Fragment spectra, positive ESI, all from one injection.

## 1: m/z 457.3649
203.1783 999 C15H23+
191.1787 635 C14H23+
165.0910 347 C10H13O2+
189.1636 300 C14H21+
249.1848 223 C16H25O2+
133.1015 192 C10H13+
121.1013 178 C9H13+
204.1828 166
217.1927 148
109.1010 143 C8H13+
What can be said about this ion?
Ion formula C30H49O3+; adduct and structure open. Confidence 1.00. It comes off at 10.2 min.

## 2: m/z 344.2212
135.0442 999 C8H7O2+
344.2211 225 C21H30NO3+ (precursor)
112.0764 173 C6H10NO+
222.1855 92 C14H24NO+
136.0473 77
149.0606 49
161.0587 48 C10H9O2+
Which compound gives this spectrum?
[M+H]+ of C21H29NO3. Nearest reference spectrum Piperolein B, O=C(CCCCCCC=Cc1ccc2c(c1)OCO2)N1CCCCC1; the fit is partial, so an isomer is as likely. It comes off at 9.1 min.

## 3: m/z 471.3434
471.3449 999 C30H47O4+ (precursor)
189.1640 712 C14H21+
187.1477 684 C14H19+
175.1463 658
191.1770 471
133.1023 457
149.1316 452 C11H17+
173.1328 451 C13H17+
233.1523 448 C15H21O2+
145.0975 411
What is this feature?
Ion formula C30H47O4+; adduct and structure open. Confidence 0.98. It comes off at 8.8 min.
Structure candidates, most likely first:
- euscaphic acid, CC1CCC2(C(=O)O)CCC3(C)C(=CCC4C5(C)CC(O)C(O)C(C)(C)C5CCC43C)C2C1(C)O as [M+H-H2O]+ 0.10
- enoxolone, CC1(C(=O)O)CCC2(C)CCC3(C)C(=CC(=O)C4C5(C)CCC(O)C(C)(C)C5CCC43C)C2C1 as [M+H]+ 0.05
- other 0.85

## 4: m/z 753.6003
359.2938 999 C24H39O2+
360.2964 234
341.2822 153 C24H37O+
323.2718 92 C24H35+
149.1321 90 C11H17+
195.1372 90 C12H19O2+
163.1477 83 C12H19+
249.1844 70 C16H25O2+
263.1995 67 C17H27O2+
209.1525 59 C13H21O2+
What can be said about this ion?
Ion formula C48H81O6+; adduct and structure open. Confidence 1.00. It comes off at 9.2 min.

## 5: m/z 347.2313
347.2315 999 C20H31N2O3+ (precursor)
175.0862 477 C10H11N2O+
221.0922 390 C11H13N2O3+
149.0714 358 C8H9N2O+
218.0807 222 C12H12NO3+
287.2102 198 C18H27N2O+ (loss of C2H4O2)
330.2040 187
130.0642 125 C9H8N+
192.0661 125 C10H10NO3+
244.2056 113 C17H26N+
What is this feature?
Ion formula C20H31N2O3+; adduct and structure open. Confidence 0.99. It comes off at 6.8 min.

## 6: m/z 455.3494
119.0849 999 C9H11+
191.1773 930
413.2636 810
203.1776 770
189.1632 739 C14H21+
201.1631 707 C15H21+
159.1173 543 C12H15+
145.1006 486 C11H13+
121.1004 474 C9H13+
147.1154 460
What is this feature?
Ion formula C30H47O3+; adduct and structure open. Confidence 1.00. It comes off at 7.7 min.
Structure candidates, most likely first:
- 3-Hydroxy-11-ursen-28,13-olide, CC1CCC23CCC4(C)C5(C)CCC6C(C)(C)C(O)CCC6(C)C5C=CC4(OC2=O)C3C1C as [M+H]+ 0.08
- Corosolic acid, CC1CCC2(C(=O)O)CCC3(C)C(=CCC4C5(C)CC(O)C(O)C(C)(C)C5CCC43C)C2C1C as [M+H-H2O]+ 0.03
- other 0.89

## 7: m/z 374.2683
123.0446 999 C7H7O2+
374.2681 543 C23H36NO3+ (precursor)
163.0755 209 C10H11O2+
149.0607 160
301.1797 147 C19H25O3+ (loss of C4H11N)
109.1018 105 C8H13+
137.0585 104
107.0494 88 C7H7O+
159.1167 73 C12H15+
124.0474 71
Best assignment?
Ion formula C23H36NO3+; adduct and structure open. Confidence 1.00. It comes off at 8.7 min.

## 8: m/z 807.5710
415.2813 999 C24H40NaO4+
413.2659 468
416.2839 264
414.2682 174
357.2774 137
433.2918 82 C24H42NaO5+
358.2801 49
What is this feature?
Ion formula C48H80NaO8+; adduct and structure open. Class: Steroids and steroid derivatives. Confidence 1.00. It comes off at 7.9 min.

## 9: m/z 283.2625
135.1175 999 C10H15+
149.1319 844 C11H17+
121.1011 652 C9H13+
139.1127 438
163.1474 402
95.0865 376
107.0856 371 C8H11+
109.1019 360 C8H13+
111.0811 354 C7H11O+
93.0704 352 C7H9+
Best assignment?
C18H35O2+; most likely C18H34O2 as [M+H]+. No structure assigned. Confidence 0.91. It comes off at 9.5 min.

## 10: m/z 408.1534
263.0807 999 C16H11N2O2+
291.0749 266 C17H11N2O3+
281.0915 245 C16H13N2O3+
309.0858 242 C17H13N2O4+ (loss of C5H9NO)
264.0833 214
408.1543 100 C22H22N3O5+ (precursor)
282.0938 72
206.0815 60 C11H12NO3+
292.0786 59
362.1483 53 C21H20N3O3+ (loss of CH2O2)
What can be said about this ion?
C22H22N3O5+; most likely C22H21N3O5 as [M+H]+. No structure assigned. Confidence 0.91. It comes off at 6.6 min.
Structure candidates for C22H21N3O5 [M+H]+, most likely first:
- CC(C)C(NC(=O)c1cc2c([nH]c3ccccc32)c(-c2ccc(CO)o2)n1)C(=O)O (in silico) 0.23
- other 0.77

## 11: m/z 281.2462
133.1015 999 C10H13+
147.1169 881 C11H15+
95.0867 680
107.0859 649 C8H11+
109.1012 599 C8H13+
163.1476 585 C12H19+
245.2236 574
161.1322 571
119.0855 539 C9H11+
105.0706 499 C8H9+
Which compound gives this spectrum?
Ion formula C18H33O2+; adduct and structure open. Class: Fatty Acyls. Confidence 1.00. It comes off at 10.9 min.

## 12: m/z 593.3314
301.1539 999 C17H21N2O3+
180.1016 670 C10H14NO2+
299.1383 568 C17H19N2O3+
302.1565 198
300.1419 123
181.1058 89
470.2628 54 C26H36N3O5+
345.1782 52 C14H25N4O6+
Which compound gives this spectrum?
C33H45N4O6+; most likely C33H44N4O6 as [M+H]+. No structure assigned. Confidence 0.99. It comes off at 8.5 min.
Structure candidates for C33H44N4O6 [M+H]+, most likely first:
- CCC1=C(C)C(Cc2[nH]c(Cc3[nH]c(CC4NC(=O)C(C)C4CC)c(C)c3CCC(=O)O)c(CCC(=O)O)c2C)=NC1=O 0.30
- CCC1=C(C)C(Cc2[nH]c(Cc3[nH]c(CC4NC(=O)C(CC)=C4C)c(C)c3CCC(=O)O)c(CCC(=O)O)c2C)NC1=O 0.06
- other 0.64

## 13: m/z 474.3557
414.3355 999 C27H44NO2+ (loss of C2H4O2)
273.2204 682 C19H29O+
474.3555 292 C29H48NO4+ (precursor)
415.3368 247
161.1325 235 C12H17+
385.3069 218
255.2096 216 C19H27+
274.2235 185
149.0965 145 C10H13O+
456.3462 138 C29H46NO3+ (loss of H2O)
What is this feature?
Ion formula C29H48NO4+; adduct and structure open. Confidence 0.99. It comes off at 6.5 min.

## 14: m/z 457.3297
165.0912 999 C10H13O2+
149.0956 957 C10H13O+
415.2795 895
173.1335 827
159.1165 709 C12H15+
175.1465 650
119.0859 638 C9H11+
135.1171 590 C10H15+
189.1631 589 C14H21+
133.1020 540 C10H13+
Best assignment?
Ion formula C29H45O4+; adduct and structure open. Confidence 0.99. It comes off at 8.3 min.

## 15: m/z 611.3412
180.1016 999 C10H14NO2+
168.1013 633 C9H14NO2+
484.2429 560 C26H34N3O6+
293.1845 504 C16H25N2O3+
301.1535 455 C17H21N2O3+
275.1739 266 C16H23N2O2+
302.1558 258
150.0915 254 C9H12NO+
317.1487 143 C17H21N2O4+
485.2466 131
Annotation?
C33H47N4O7+; most likely C33H46N4O7 as [M+H]+. No structure assigned. Confidence 0.92. It comes off at 6.4 min.

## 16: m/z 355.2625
309.2578 999 C23H33+ (loss of CH2O2)
145.1011 855 C11H13+
355.2639 397 C24H35O2+ (precursor)
147.1154 364
149.1323 348 C11H17+
199.1460 309
213.1615 297
201.1616 283
310.2588 260
215.1818 248
Which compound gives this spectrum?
Ion formula C24H35O2+; adduct and structure open. Class: Steroids and steroid derivatives. May be an in-source fragment. Confidence 1.00. It comes off at 7.4 min.

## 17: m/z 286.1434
201.0547 999 C12H9O3+ (loss of C5H11N)
135.0443 312 C8H7O2+
115.0547 290 C9H7+
143.0496 270 C10H7O+
171.0440 237 C11H7O2+
286.1426 126 C17H20NO3+ (precursor)
202.0574 108
173.0592 102 C11H9O2+
159.0438 85 C10H7O2+
151.0994 45
What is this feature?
Neutral formula C17H19NO3 ([M+H]+); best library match Piperine, SMILES O=C(C=CC=Cc1ccc2c(c1)OCO2)N1CCCCC1. It comes off at 7.2 min.

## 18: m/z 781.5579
373.2724 999 C24H37O3+
355.2616 744 C24H35O2+
309.2566 442 C23H33+
391.2831 415 C24H39O4+
371.2554 399
374.2748 271
356.2651 220
337.2504 204 C24H33O+
325.2512 189 C23H33O+
372.2597 168
What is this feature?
Ion formula C48H77O8+; adduct and structure open. Confidence 1.00. It comes off at 7.5 min.

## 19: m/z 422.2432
130.0656 999 C9H8N+
168.1017 411 C9H14NO2+
180.1012 274 C10H14NO2+
131.0683 108
293.1846 75 C16H25N2O3+
108.0815 48 C7H10N+
169.1049 46
What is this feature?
C25H32N3O3+; most likely C25H31N3O3 as [M+H]+. No structure assigned. Confidence 0.90. It comes off at 6.8 min.

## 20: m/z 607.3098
301.1535 999 C17H21N2O3+
180.1018 311 C10H14NO2+
302.1560 249
484.2416 246 C26H34N3O6+
293.1846 141 C16H25N2O3+
168.1016 109 C9H14NO2+
331.1645 88 C18H23N2O4+
305.1488 86 C16H21N2O4+
166.0859 71 C9H12NO2+
275.1718 70 C11H23N4O4+
Best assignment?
C33H43N4O7+; most likely C33H42N4O7 as [M+H]+. No structure assigned. Confidence 0.97. It comes off at 6.4 min.
Structure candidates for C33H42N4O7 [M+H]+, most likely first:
- C=CC1=C(C)C(Cc2[nH]c(Cc3[nH]c(C=C4NC(=O)C(C)C4CC)c(C)c3CC(O)C(=O)O)c(CCC(=O)O)c2C)NC1=O 0.05
- C=CC1=C(C)C(Cc2[nH]c(Cc3[nH]c(C=C4NC(=O)C(C)C4CCO)c(C)c3CCC(=O)O)c(CCC(=O)O)c2C)NC1=O 0.04
- C=CC1=C(C)C(Cc2[nH]c(Cc3[nH]c(CC4NC(=O)C(C)=C4C(C)O)c(C)c3CCC(=O)O)c(CCC(=O)O)c2C)NC1=O (in silico) 0.03
- other 0.88

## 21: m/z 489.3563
201.1624 999 C15H21+
205.1583 987 C14H21O+
407.3290 773 C29H43O+ (loss of CH6O4)
189.1629 723 C14H21+
147.1159 673 C11H15+
161.1317 598 C12H17+
219.1734 515 C15H23O+
430.3288 422
159.1168 421 C12H15+
453.3344 402
Best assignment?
Formula C30H48O5, ion [M+H]+. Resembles euscaphic acid (CC1CCC2(C(=O)O)CCC3(C)C(=CCC4C5(C)CC(O)C(O)C(C)(C)C5CCC43C)C2C1(C)O) but not peak for peak; possibly an isomer. It comes off at 7.1 min.

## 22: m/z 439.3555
203.1786 999 C15H23+
189.1634 663 C14H21+
191.1779 575
201.1624 416
109.1020 413 C8H13+
121.1014 343 C9H13+
163.1489 329 C12H19+
161.1314 323 C12H17+
149.1322 294 C11H17+
249.1850 268 C16H25O2+
Identity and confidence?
Ion formula C30H47O2+; adduct and structure open. Class: Prenol lipids. Confidence 1.00. It comes off at 10.2 min.

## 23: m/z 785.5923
357.2803 999 C24H37O2+
358.2819 399
339.2675 103 C24H35O+
355.2621 56 C24H35O2+
375.2881 48 C24H39O3+
373.2724 44 C24H37O3+
359.2845 43
Which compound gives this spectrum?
Ion formula C48H81O8+; adduct and structure open. Confidence 1.00. It comes off at 7.9 min.

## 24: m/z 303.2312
119.0860 999 C9H11+
161.1311 916
107.0851 841 C8H11+
147.1188 834
189.1634 785 C14H21+
173.1325 709 C13H17+
133.1005 658 C10H13+
135.1166 630 C10H15+
121.1016 608 C9H13+
159.1154 580
Best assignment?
Ion formula C20H31O2+; adduct and structure open. Confidence 1.00. It comes off at 8.8 min.

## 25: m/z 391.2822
215.1787 999 C16H23+
325.2504 936 C23H33O+ (loss of CH6O3)
147.1174 452 C11H15+
309.2547 400
355.2615 381 C24H35O2+ (loss of 2 H2O)
326.2546 362
159.1165 351 C12H15+
213.1620 349
133.1012 348 C10H13+
353.2455 340
Annotation?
Ion formula C24H39O4+; adduct and structure open. Confidence 0.99. It comes off at 7.3 min.
Structure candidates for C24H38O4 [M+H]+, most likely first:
- 12alpha-hydroxy-3-oxo-5beta-cholan-24-oate, CC(CCC(=O)O)C1CCC2C3CCC4CC(=O)CCC4(C)C3CC(O)C12C 0.15
- 7alpha-hydroxy-3-oxo-5beta-cholan-24-oate, CC(CCC(=O)O)C1CCC2C3C(O)CC4CC(=O)CCC4(C)C3CCC12C 0.06
- 3beta,19-Dihydroxychol-5-en-24-oic Acid, CC(CCC(=O)O)C1CCC2C3CC=C4CC(O)CCC4(CO)C3CCC12C 0.04
- other 0.75

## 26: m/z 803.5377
413.2650 999 C24H38NaO4+
411.2481 254 C24H36NaO4+
414.2689 209
412.2535 117
415.2670 59
180.1013 42
Identity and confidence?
Ion formula C48H76NaO8+; adduct and structure open. Class: Steroids and steroid derivatives. Confidence 1.00. It comes off at 7.6 min.

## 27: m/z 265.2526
121.1013 999 C9H13+
135.1177 890
107.0860 748 C8H11+
109.1012 599 C8H13+
95.0873 544
149.1329 540 C11H17+
265.2517 537 C18H33O+ (precursor)
247.2413 524 C18H31+ (loss of H2O)
93.0713 437
163.1473 328 C12H19+
Which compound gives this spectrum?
Ion formula C18H33O+; adduct and structure open. Confidence 1.00. It comes off at 9.6 min.

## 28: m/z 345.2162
285.1956 999 C18H25N2O+ (loss of C2H4O2)
284.1997 474 C19H26NO+ (loss of CH3NO2)
146.0598 410 C9H8NO+
345.2158 350 C20H29N2O3+ (precursor)
147.0557 243 C8H7N2O+
286.1988 238
219.0773 194 C11H11N2O3+
206.0675 192 C10H10N2O3+•
184.0752 179 C12H10NO+
240.2312 160
Which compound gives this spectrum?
C20H29N2O3+; most likely C20H28N2O3 as [M+H]+. No structure assigned. Confidence 0.84. It comes off at 7.0 min.

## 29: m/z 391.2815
215.1788 999 C16H23+
327.2670 850 C23H35O+ (loss of CH2O2 + H2O)
355.2615 333 C24H35O2+ (loss of 2 H2O)
309.2556 277 C23H33+ (loss of CH6O4)
147.1165 253 C11H15+
201.1627 229 C15H21+
337.2496 225
145.1010 205 C11H13+
216.1823 191
328.2697 185
Best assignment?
C24H38O4, seen as [M+H]+. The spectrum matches 12-Ketolithocholic acid, C(CC(C)C1CCC2C3CCC4CC(O)CCC4(C)C3CC(=O)C12C)C(=O)O (MSI level 2). It comes off at 6.9 min.

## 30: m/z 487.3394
177.1638 999 C13H21+
313.2708 415
187.1477 404 C14H19+
173.1323 326 C13H17+
189.1635 255 C14H21+
487.3367 253 C30H47O5+ (precursor)
247.1687 236 C16H23O2+
178.1659 162
233.1518 146
314.2758 139
What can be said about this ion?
C30H47O5+; most likely C30H46O5 as [M+H]+. No structure assigned. Class: Prenol lipids. Confidence 0.97. It comes off at 8.8 min.

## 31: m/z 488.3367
428.3155 999 C27H42NO3+ (loss of C2H4O2)
271.2056 580 C19H27O+
488.3362 409 C29H46NO5+ (precursor)
410.3042 330 C27H40NO2+ (loss of C2H6O3)
429.3183 321
381.2779 266 C26H37O2+
430.3286 234 C27H44NO3+ (loss of C2H2O2)
161.1327 224 C12H17+
273.2202 137 C19H29O+
470.3249 114 C29H44NO4+ (loss of H2O)
What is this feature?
C29H46NO5+; most likely C29H45NO5 as [M+H]+. No structure assigned. Confidence 0.97. It comes off at 6.3 min.

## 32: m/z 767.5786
357.2773 999 C24H37O2+
358.2809 310
339.2644 146
180.1010 146
375.2889 92 C24H39O3+
261.1840 74 C17H25O2+
373.2724 74 C24H37O3+
135.1156 70
321.2505 66
201.1655 59
What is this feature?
Ion formula C48H79O7+; adduct and structure open. Another ion of the same compound would help confirm this. Confidence 0.95. It comes off at 7.3 min.

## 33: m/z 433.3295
271.2054 999 C19H27O+
253.1929 406
165.0900 272 C10H13O2+
254.1983 206
272.2078 165
397.3070 154
289.2144 152 C19H29O2+
147.1168 125 C11H15+
161.1332 120 C12H17+
433.3329 111 C27H45O4+ (precursor)
Identity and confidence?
C27H45O4+; most likely C27H44O4 as [M+H]+. No structure assigned. Confidence 0.91. It comes off at 8.8 min.
Structure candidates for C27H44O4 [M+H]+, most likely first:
- Gitogenin, CC1CCC2(OC1)OC1CC3C4CCC5CC(O)C(O)CC5(C)C4CCC3(C)C1C2C 0.10
- 5beta-spirostan-1beta,3alpha-diol, CC1CCC2(OC1)OC1CC3C4CCC5CC(O)CC(O)C5(C)C4CCC3(C)C1C2C 0.09
- Rockogenin, CC1CCC2(OC1)OC1CC3C4CCC5CC(O)CCC5(C)C4CC(O)C3(C)C1C2C 0.08
- Chlorogenin, CC1CCC2(OC1)OC1CC3C4CC(O)C5CC(O)CCC5(C)C4CCC3(C)C1C2C 0.04
- other 0.69

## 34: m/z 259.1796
215.1170 999 C13H15N2O+ (loss of C3H8)
259.1795 915 C16H23N2O+ (precursor)
229.1326 764 C14H17N2O+ (loss of C2H6)
230.1402 734 C14H18N2O+•
134.0972 667 C9H12N+
188.1065 539 C12H14NO+ (loss of C4H9N)
122.0971 446 C8H12N+
216.1293 434
136.1128 300 C9H14N+
187.1231 291 C12H15N2+ (loss of C4H8O)
Best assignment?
Ion formula C16H23N2O+; adduct and structure open. Confidence 0.96. It comes off at 8.1 min.

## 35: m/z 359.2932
135.1170 999 C10H15+
149.1322 716 C11H17+
121.1008 596 C9H13+
109.1014 469 C8H13+
107.0855 457 C8H11+
95.0870 438
163.1477 365 C12H19+
359.2931 348 C24H39O2+ (precursor)
161.1316 294 C12H17+
147.1168 271 C11H15+
Identity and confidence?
Ion formula C24H39O2+; adduct and structure open. Confidence 1.00. It comes off at 9.4 min.

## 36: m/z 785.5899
357.2780 999 C24H37O2+
358.2809 297
339.2666 121 C24H35O+
375.2856 88
161.1315 44 C12H17+
Which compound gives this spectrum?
Ion formula C48H81O8+; adduct and structure open. Class: Steroids and steroid derivatives. Confidence 1.00. It comes off at 7.3 min.
Structure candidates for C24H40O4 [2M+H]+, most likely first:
- Deoxycholic acid, CC(CCC(=O)O)C1CCC2C3CCC4CC(O)CCC4(C)C3CC(O)C12C 0.30
- ChenoDeoxyCholic acid, CC(CCC(=O)O)C1CCC2C3C(O)CC4CC(O)CCC4(C)C3CCC12C 0.13
- Hyodeoxycholic acid, CC(CCC(=O)O)C1CCC2C3CC(O)C4CC(O)CCC4(C)C3CCC12C 0.05
- CC(CCC(=O)O)C1CCC2C3CCC4CC(O)CCC4(C)C3C(O)CC12C 0.04
- 1beta,3alpha-Dihydroxy-5beta-cholan-24-oic Acid, CC(CCC(=O)O)C1CCC2C3CCC4CC(O)CC(O)C4(C)C3CCC12C 0.03
- other 0.45

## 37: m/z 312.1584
169.0641 999 C12H9O+
141.0698 876 C11H9+
227.0693 574 C14H11O3+ (loss of C5H11N)
197.0593 301 C13H9O2+
199.0753 236 C13H11O2+
131.0494 211 C9H7O+
170.0682 121
142.0726 109
103.0550 74 C8H7+
115.0547 74 C9H7+
Annotation?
Ion formula C19H22NO3+; adduct and structure open. Confidence 1.00. It comes off at 8.0 min.

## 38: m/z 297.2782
135.1165 999 C10H15+
107.0863 822 C8H11+
121.1009 694 C9H13+
149.1321 511 C11H17+
163.1472 408 C12H19+
247.2421 360 C18H31+ (loss of CH6O2)
109.1018 312 C8H13+
97.1020 267 C7H13+
191.1791 260
97.0656 259 C6H9O+
Best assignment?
Lipid FA 18:1 methyl ester (C19H36O2, [M+H]+); chains and positions are not fixed. Confidence 0.91. It comes off at 10.9 min.

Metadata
Organism or sample type: Homo sapiens
MS platform: maXis
Method: aqueous extract, maXis
Material: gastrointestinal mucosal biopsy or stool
Project: Human dataset
